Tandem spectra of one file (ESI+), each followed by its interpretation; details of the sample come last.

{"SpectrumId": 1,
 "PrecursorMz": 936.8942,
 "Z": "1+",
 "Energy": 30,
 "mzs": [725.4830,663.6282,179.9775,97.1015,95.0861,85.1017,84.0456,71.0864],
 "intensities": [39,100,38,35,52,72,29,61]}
Ion formula C59H118NO6+; adduct and structure open. Likely class: Glycerolipids. Confidence 0.98. tR 3.7 min.
Annotated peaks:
663.6282 = C43H83O4+
97.1015 = C7H13+
95.0861 = C7H11+
85.1017 = C6H13+
71.0864 = C5H11+

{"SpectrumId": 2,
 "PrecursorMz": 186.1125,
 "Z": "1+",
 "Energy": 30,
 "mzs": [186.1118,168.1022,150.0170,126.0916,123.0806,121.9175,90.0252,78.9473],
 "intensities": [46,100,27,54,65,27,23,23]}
Ion formula C9H16NO3+; adduct and structure open. Confidence 0.94. tR 3.8 min.
Annotated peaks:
186.1118 = C9H16NO3+ precursor
168.1022 = C9H14NO2+ loss of H2O
126.0916 = C7H12NO+ loss of C2H4O2
123.0806 = C8H11O+ loss of CH5NO2

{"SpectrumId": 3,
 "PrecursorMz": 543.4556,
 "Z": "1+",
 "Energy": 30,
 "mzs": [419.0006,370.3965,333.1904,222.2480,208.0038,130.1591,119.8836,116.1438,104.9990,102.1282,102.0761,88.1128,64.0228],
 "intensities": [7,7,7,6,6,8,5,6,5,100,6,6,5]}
Ion formula C27H63N2O8+; adduct and structure open. Another ion of the same compound would help confirm this. Confidence 0.94. tR 3.8 min.
Annotated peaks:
130.1591 = C8H20N+
116.1438 = C7H18N+
102.1282 = C6H16N+
88.1128 = C5H14N+

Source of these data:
Organism or sample type: Homo sapiens
Acquired on: Thermo Q Exactive Orbitrap
Material: whole blood
Clinical group: MSUD after liver transplant
Extract: methanol
Method: reversed-phase C18, positive mode
This injection: disease state: MSUD with transplant; chromatography: Reversed phase; Phenomenex Kinetex C18 (30 x 2.1mm,1.7um)
Study: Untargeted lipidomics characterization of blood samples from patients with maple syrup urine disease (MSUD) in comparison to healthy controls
